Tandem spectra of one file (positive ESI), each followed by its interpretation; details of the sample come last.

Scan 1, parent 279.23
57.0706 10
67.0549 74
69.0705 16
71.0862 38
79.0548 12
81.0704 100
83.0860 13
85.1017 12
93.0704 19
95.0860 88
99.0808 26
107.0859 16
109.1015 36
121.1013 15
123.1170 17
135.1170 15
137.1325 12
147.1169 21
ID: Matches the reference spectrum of FA 18:2;O: C18H32O3, ion [M+H-H2O]+. Compound class: fatty acid. RT 281 s.
Peaks:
  57.0706 = C4H9+
  67.0549 = C5H7+
  69.0705 = C5H9+
  71.0862 = C5H11+
  79.0548 = C6H7+
  81.0704 = C6H9+ (loss of C12H22O2)
  83.0860 = C6H11+ (loss of C12H20O2)
  85.1017 = C6H13+ (loss of C12H18O2)
  93.0704 = C7H9+ (loss of C11H22O2)
  95.0860 = C7H11+ (loss of C11H20O2)
  99.0808 = C6H11O+ (loss of C12H20O)
  107.0859 = C8H11+ (loss of C10H20O2)
  109.1015 = C8H13+ (loss of C10H18O2)
  137.1325 = C10H17+ (loss of C8H14O2)

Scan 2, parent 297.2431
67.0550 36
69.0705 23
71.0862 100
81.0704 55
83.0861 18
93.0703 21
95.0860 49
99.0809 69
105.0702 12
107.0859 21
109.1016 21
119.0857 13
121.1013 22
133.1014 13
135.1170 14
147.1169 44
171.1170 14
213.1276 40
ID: Lipid FA 18:2;O (C18H32O3, [M+H]+), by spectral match. Only the carbons, unsaturation and extra oxygens of the chain are known. Compound class: fatty acid. RT 281 s.
Peaks:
  67.0550 = C5H7+
  69.0705 = C5H9+
  71.0862 = C5H11+
  81.0704 = C6H9+
  83.0861 = C6H11+
  93.0703 = C7H9+
  95.0860 = C7H11+
  99.0809 = C6H11O+ (loss of C12H22O2)
  105.0702 = C8H9+ (loss of C10H24O3)
  107.0859 = C8H11+ (loss of C10H22O3)
  109.1016 = C8H13+ (loss of C10H20O3)
  119.0857 = C9H11+ (loss of C9H22O3)

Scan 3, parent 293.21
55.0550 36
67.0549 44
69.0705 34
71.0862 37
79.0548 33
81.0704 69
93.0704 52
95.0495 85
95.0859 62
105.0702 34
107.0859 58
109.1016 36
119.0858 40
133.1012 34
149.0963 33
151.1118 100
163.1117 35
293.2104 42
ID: Precursor ion composition C18H29O3+; no structure assigned. RT 282 s.
Peaks:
  55.0550 = C4H7+
  67.0549 = C5H7+
  69.0705 = C5H9+
  71.0862 = C5H11+
  79.0548 = C6H7+
  81.0704 = C6H9+
  93.0704 = C7H9+
  95.0495 = C6H7O+ (loss of C12H22O2)
  95.0859 = C7H11+ (loss of C11H18O3)
  105.0702 = C8H9+ (loss of C10H20O3)
  107.0859 = C8H11+ (loss of C10H18O3)
  109.1016 = C8H13+ (loss of C10H16O3)
  119.0858 = C9H11+ (loss of C9H18O3)
  149.0963 = C10H13O+ (loss of C8H16O2)
  151.1118 = C10H15O+ (loss of C8H14O2)
  163.1117 = C11H15O+ (loss of C7H14O2)
  293.2104 = C18H29O3+ (precursor)

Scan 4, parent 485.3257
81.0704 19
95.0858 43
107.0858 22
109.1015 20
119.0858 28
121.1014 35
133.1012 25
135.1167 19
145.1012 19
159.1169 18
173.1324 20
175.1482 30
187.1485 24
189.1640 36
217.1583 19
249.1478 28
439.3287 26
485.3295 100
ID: No confident match or formula. RT 283 s.

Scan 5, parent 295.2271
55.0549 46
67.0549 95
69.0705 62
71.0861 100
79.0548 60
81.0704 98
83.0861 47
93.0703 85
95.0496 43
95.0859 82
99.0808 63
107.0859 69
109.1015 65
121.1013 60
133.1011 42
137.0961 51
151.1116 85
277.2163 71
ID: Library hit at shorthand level: FA 18:3;O | C18H30O3 | [M+H]+. Only the carbons, unsaturation and extra oxygens of the chain are known. Class: fatty acid. RT 285 s.
Peaks:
  55.0549 = C4H7+
  67.0549 = C5H7+
  69.0705 = C5H9+
  71.0861 = C5H11+
  79.0548 = C6H7+
  81.0704 = C6H9+
  83.0861 = C6H11+
  93.0703 = C7H9+
  95.0496 = C6H7O+
  95.0859 = C7H11+
  99.0808 = C6H11O+ (loss of C12H20O2)
  107.0859 = C8H11+ (loss of C10H20O3)
  109.1015 = C8H13+ (loss of C10H18O3)
  137.0961 = C9H13O+ (loss of C9H18O2)
  151.1116 = C10H15O+ (loss of C8H16O2)
  277.2163 = C18H29O2+ (loss of H2O)

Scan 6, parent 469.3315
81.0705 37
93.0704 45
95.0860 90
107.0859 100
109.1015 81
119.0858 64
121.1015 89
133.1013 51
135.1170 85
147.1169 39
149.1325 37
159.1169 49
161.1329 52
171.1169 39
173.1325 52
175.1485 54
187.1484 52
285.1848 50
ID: Level 3: C30H44O4 | [M+H]+ | CC1(C(=O)O)CCC2(C)CCC3(C)C(=C2C1)CC(=O)C1C2(C)CCC(=O)C(C)(C)C2CCC13C or isomer. RT 288 s.
Peaks:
  81.0705 = C6H9+
  93.0704 = C7H9+
  95.0860 = C7H11+
  107.0859 = C8H11+
  109.1015 = C8H13+
  119.0858 = C9H11+
  149.1325 = C11H17+
  161.1329 = C12H17+
  171.1169 = C13H15+
  173.1325 = C13H17+
  175.1485 = C13H19+
  187.1484 = C14H19+

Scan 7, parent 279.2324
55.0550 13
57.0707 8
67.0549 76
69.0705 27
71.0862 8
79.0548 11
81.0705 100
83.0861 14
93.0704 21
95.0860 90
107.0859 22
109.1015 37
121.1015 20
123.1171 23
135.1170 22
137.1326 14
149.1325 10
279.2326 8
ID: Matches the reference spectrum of FA 18:2;O: C18H32O3, ion [M+H-H2O]+. Only the carbons, unsaturation and extra oxygens of the chain are known. Compound class: fatty acid. RT 289 s.
Peaks:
  55.0550 = C4H7+
  57.0707 = C4H9+
  67.0549 = C5H7+
  69.0705 = C5H9+
  71.0862 = C5H11+
  79.0548 = C6H7+
  81.0705 = C6H9+ (loss of C12H22O2)
  83.0861 = C6H11+ (loss of C12H20O2)
  93.0704 = C7H9+ (loss of C11H22O2)
  95.0860 = C7H11+ (loss of C11H20O2)
  107.0859 = C8H11+ (loss of C10H20O2)
  109.1015 = C8H13+ (loss of C10H18O2)
  137.1326 = C10H17+ (loss of C8H14O2)
  149.1325 = C11H17+ (loss of C7H14O2)
  279.2326 = C18H31O2+ (precursor)

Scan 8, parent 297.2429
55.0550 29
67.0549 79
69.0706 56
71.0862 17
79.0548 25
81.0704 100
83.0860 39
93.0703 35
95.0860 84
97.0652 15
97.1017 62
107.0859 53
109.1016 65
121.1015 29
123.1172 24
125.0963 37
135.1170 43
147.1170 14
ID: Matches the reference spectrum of FA 18:2;O: C18H32O3, ion [M+H]+. Only the carbons, unsaturation and extra oxygens of the chain are known. (fatty acid). RT 289 s.
Peaks:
  55.0550 = C4H7+
  67.0549 = C5H7+
  69.0706 = C5H9+
  71.0862 = C5H11+
  79.0548 = C6H7+
  81.0704 = C6H9+
  83.0860 = C6H11+
  93.0703 = C7H9+
  95.0860 = C7H11+
  97.0652 = C6H9O+
  97.1017 = C7H13+
  107.0859 = C8H11+ (loss of C10H22O3)
  109.1016 = C8H13+ (loss of C10H20O3)
  125.0963 = C8H13O+ (loss of C10H20O2)

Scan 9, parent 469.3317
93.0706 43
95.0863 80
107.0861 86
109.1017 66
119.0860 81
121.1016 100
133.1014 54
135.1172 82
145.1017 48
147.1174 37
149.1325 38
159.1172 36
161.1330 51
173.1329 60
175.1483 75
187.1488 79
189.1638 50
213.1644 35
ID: Level 3: C30H44O4 | [M+H]+ | CC1(C(=O)O)CCC2(C)CCC3(C)C(=C2C1)CC(=O)C1C2(C)CCC(=O)C(C)(C)C2CCC13C or isomer. RT 292 s.
Peaks:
  93.0706 = C7H9+
  95.0863 = C7H11+
  107.0861 = C8H11+
  109.1017 = C8H13+
  119.0860 = C9H11+
  149.1325 = C11H17+
  161.1330 = C12H17+
  173.1329 = C13H17+
  175.1483 = C13H19+
  187.1488 = C14H19+
  189.1638 = C14H21+

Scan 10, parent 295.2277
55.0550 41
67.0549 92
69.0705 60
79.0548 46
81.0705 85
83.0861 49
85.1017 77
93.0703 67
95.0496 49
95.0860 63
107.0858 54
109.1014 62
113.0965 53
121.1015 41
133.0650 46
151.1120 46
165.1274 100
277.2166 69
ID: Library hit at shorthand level: FA 18:3;O | C18H30O3 | [M+H]+. The places of the oxygens and of any double bond are not determined. Belongs to fatty acid. RT 292 s.
Peaks:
  55.0550 = C4H7+
  67.0549 = C5H7+
  69.0705 = C5H9+
  79.0548 = C6H7+
  81.0705 = C6H9+
  83.0861 = C6H11+
  85.1017 = C6H13+
  93.0703 = C7H9+
  95.0496 = C6H7O+
  95.0860 = C7H11+
  107.0858 = C8H11+ (loss of C10H20O3)
  109.1014 = C8H13+ (loss of C10H18O3)
  113.0965 = C7H13O+ (loss of C11H18O2)
  151.1120 = C10H15O+ (loss of C8H16O2)
  165.1274 = C11H17O+ (loss of C7H14O2)
  277.2166 = C18H29O2+ (loss of H2O)

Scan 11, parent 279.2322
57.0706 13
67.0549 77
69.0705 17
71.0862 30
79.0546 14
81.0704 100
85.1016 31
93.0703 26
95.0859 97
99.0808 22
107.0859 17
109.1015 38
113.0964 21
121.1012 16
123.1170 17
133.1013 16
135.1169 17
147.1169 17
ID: [M+H-H2O]+ of FA 18:2;O, C18H32O3; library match, given at the level the spectrum supports. The places of the oxygens and of any double bond are not determined. Belongs to fatty acid. RT 293 s.
Peaks:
  57.0706 = C4H9+
  67.0549 = C5H7+
  69.0705 = C5H9+
  71.0862 = C5H11+
  79.0546 = C6H7+
  81.0704 = C6H9+ (loss of C12H22O2)
  85.1016 = C6H13+ (loss of C12H18O2)
  93.0703 = C7H9+ (loss of C11H22O2)
  95.0859 = C7H11+ (loss of C11H20O2)
  99.0808 = C6H11O+ (loss of C12H20O)
  107.0859 = C8H11+ (loss of C10H20O2)
  109.1015 = C8H13+ (loss of C10H18O2)
  113.0964 = C7H13O+ (loss of C11H18O)

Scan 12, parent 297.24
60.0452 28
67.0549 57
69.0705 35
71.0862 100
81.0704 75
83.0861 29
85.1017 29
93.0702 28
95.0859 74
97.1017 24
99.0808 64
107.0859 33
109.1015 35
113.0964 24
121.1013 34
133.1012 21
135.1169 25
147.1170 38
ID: FA 18:1;O2, C18H34O4, [M+H-H2O]+ (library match). Class: fatty acid. RT 293 s.
Peaks:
  67.0549 = C5H7+
  69.0705 = C5H9+
  71.0862 = C5H11+
  81.0704 = C6H9+
  83.0861 = C6H11+
  85.1017 = C6H13+
  93.0702 = C7H9+
  95.0859 = C7H11+
  97.1017 = C7H13+
  99.0808 = C6H11O+ (loss of C12H22O2)
  107.0859 = C8H11+ (loss of C10H22O3)
  109.1015 = C8H13+ (loss of C10H20O3)
  113.0964 = C7H13O+ (loss of C11H20O2)

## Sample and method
Organism or sample type: Euphorbiaceae
Mass spectrometer: Q-Exactive Plus
Preparation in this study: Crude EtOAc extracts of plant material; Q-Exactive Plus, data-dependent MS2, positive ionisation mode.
Method: Q-Exactive Plus, ddMS2, positive mode
Material: plant crude extract
Extract: ethyl acetate
Setting: New Caledonia
Data set: New Caledonian Euphorbiaceae part1
